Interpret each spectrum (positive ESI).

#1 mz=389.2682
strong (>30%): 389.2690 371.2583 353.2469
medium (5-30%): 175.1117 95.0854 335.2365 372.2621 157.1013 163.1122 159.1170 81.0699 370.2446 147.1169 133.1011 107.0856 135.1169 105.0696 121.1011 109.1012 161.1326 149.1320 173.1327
C24H37O4+; most likely C24H36O4 as [M+H]+. No structure assigned. Retention 5.1 min.
Annotated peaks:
  m/z 81.0699 C6H9+
  m/z 95.0854 C7H11+
  m/z 105.0696 C8H9+
  m/z 107.0856 C8H11+
  m/z 109.1012 C8H13+
  m/z 121.1011 C9H13+
  m/z 133.1011 C10H13+
  m/z 135.1169 C10H15+
  m/z 147.1169 C11H15+
  m/z 149.1320 C11H17+
  m/z 157.1013 C12H13+
  m/z 159.1170 C12H15+
  m/z 161.1326 C12H17+
  m/z 163.1122 C11H15O+
  m/z 173.1327 C13H17+
  m/z 175.1117 C12H15O+
  m/z 335.2365 C24H31O+ loss of 3 H2O
  m/z 353.2469 C24H33O2+ loss of 2 H2O
  m/z 371.2583 C24H35O3+ loss of H2O
  m/z 389.2690 C24H37O4+ precursor
Possible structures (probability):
  3beta-Hydroxy-7-oxochol-5-en-24-oic Acid, CC(CCC(=O)O)C1CCC2C3C(=O)C=C4CC(O)CCC4(C)C3CCC12C as [M+H]+ (0.30)
  3beta-Hydroxy-11-oxo-5beta-chol-8-en-24-oic Acid, CC(CCC(=O)O)C1CCC2C3=C(C(=O)CC21C)C1(C)CCC(O)CC1CC3 as [M+H]+ (0.09)
  CC(CCC(=O)O)C1CCC2C3C(=O)C(O)C4CC(O)CCC4(C)C3CCC12C as [M+H-H2O]+ (0.05)
  CC(CCC(=O)O)C1CCC2C3CC(=O)C4=CC(O)CCC4(C)C3CCC12C as [M+H]+ (in silico) (0.04)
  not listed (0.52)

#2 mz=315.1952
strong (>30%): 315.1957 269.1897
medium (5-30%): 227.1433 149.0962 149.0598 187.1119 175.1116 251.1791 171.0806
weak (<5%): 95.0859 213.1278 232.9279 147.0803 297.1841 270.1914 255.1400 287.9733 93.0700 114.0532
Ion formula C20H27O3+; adduct and structure open. Retention 5.6 min.
Annotated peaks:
  m/z 93.0700 C7H9+
  m/z 95.0859 C7H11+
  m/z 147.0803 C10H11O+
  m/z 149.0598 C9H9O2+
  m/z 149.0962 C10H13O+
  m/z 171.0806 C12H11O+
  m/z 175.1116 C12H15O+
  m/z 187.1119 C13H15O+
  m/z 213.1278 C15H17O+
  m/z 227.1433 C16H19O+ loss of C4H8O2
  m/z 251.1791 C19H23+ loss of CH2O2 + H2O
  m/z 269.1897 C19H25O+ loss of CH2O2
  m/z 297.1841 C20H25O2+ loss of H2O
  m/z 315.1957 C20H27O3+ precursor

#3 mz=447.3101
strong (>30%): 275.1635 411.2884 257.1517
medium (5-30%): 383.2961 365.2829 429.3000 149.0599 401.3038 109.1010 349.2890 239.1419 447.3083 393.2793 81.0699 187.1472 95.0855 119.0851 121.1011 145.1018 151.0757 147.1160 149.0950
Ion formula C27H43O5+; adduct and structure open. Retention 5.8 min.
Annotated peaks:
  m/z 81.0699 C6H9+
  m/z 95.0855 C7H11+
  m/z 109.1010 C8H13+
  m/z 119.0851 C9H11+
  m/z 121.1011 C9H13+
  m/z 145.1018 C11H13+
  m/z 147.1160 C11H15+
  m/z 149.0599 C9H9O2+
  m/z 151.0757 C9H11O2+
  m/z 187.1472 C14H19+
  m/z 275.1635 C17H23O3+
  m/z 349.2890 C26H37+ loss of CH6O5
  m/z 365.2829 C26H37O+ loss of CH6O4
  m/z 383.2961 C26H39O2+ loss of CH2O2 + H2O
  m/z 393.2793 C27H37O2+ loss of 3 H2O
  m/z 401.3038 C26H41O3+ loss of CH2O2
  m/z 411.2884 C27H39O3+ loss of 2 H2O
  m/z 429.3000 C27H41O4+ loss of H2O
  m/z 447.3083 C27H43O5+ precursor

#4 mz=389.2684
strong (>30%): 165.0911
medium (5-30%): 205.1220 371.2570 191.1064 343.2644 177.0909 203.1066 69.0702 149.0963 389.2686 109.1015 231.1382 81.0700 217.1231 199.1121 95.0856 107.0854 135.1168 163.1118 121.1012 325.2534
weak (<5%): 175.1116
Ion formula C24H37O4+; adduct and structure open. Retention 6.3 min.
Annotated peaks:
  m/z 69.0702 C5H9+
  m/z 81.0700 C6H9+
  m/z 95.0856 C7H11+
  m/z 107.0854 C8H11+
  m/z 109.1015 C8H13+
  m/z 121.1012 C9H13+
  m/z 135.1168 C10H15+
  m/z 149.0963 C10H13O+
  m/z 163.1118 C11H15O+
  m/z 165.0911 C10H13O2+
  m/z 177.0909 C11H13O2+
  m/z 191.1064 C12H15O2+
  m/z 199.1121 C14H15O+
  m/z 203.1066 C13H15O2+
  m/z 205.1220 C13H17O2+
  m/z 217.1231 C14H17O2+
  m/z 231.1382 C15H19O2+
  m/z 325.2534 C23H33O+ loss of CH2O2 + H2O
  m/z 343.2644 C23H35O2+ loss of CH2O2
  m/z 371.2570 C24H35O3+ loss of H2O
  m/z 389.2686 C24H37O4+ precursor

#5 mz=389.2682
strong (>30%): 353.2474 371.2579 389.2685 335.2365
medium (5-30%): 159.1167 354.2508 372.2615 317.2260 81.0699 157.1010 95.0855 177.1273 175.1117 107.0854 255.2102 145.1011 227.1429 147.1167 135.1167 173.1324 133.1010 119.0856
Ion formula C24H37O4+; adduct and structure open. Retention 4.6 min.
Annotated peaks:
  m/z 81.0699 C6H9+
  m/z 95.0855 C7H11+
  m/z 107.0854 C8H11+
  m/z 119.0856 C9H11+
  m/z 133.1010 C10H13+
  m/z 135.1167 C10H15+
  m/z 145.1011 C11H13+
  m/z 147.1167 C11H15+
  m/z 157.1010 C12H13+
  m/z 159.1167 C12H15+
  m/z 173.1324 C13H17+
  m/z 175.1117 C12H15O+
  m/z 177.1273 C12H17O+
  m/z 227.1429 C16H19O+
  m/z 255.2102 C19H27+
  m/z 317.2260 C24H29+ loss of H8O4
  m/z 335.2365 C24H31O+ loss of 3 H2O
  m/z 353.2474 C24H33O2+ loss of 2 H2O
  m/z 371.2579 C24H35O3+ loss of H2O
  m/z 389.2685 C24H37O4+ precursor

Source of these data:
Organism: Rattus norvegicus
Acquired on: maXis
Study design: Fecal metabolomics of male F344 rats fed a control diet or a prebiotic Test diet, sampled at postnatal days 70 and 91. Some rats were exposed to inescapable tail shock stress before the second sampling. The study asks whether diet and stress change the fecal metabolome.
Preparation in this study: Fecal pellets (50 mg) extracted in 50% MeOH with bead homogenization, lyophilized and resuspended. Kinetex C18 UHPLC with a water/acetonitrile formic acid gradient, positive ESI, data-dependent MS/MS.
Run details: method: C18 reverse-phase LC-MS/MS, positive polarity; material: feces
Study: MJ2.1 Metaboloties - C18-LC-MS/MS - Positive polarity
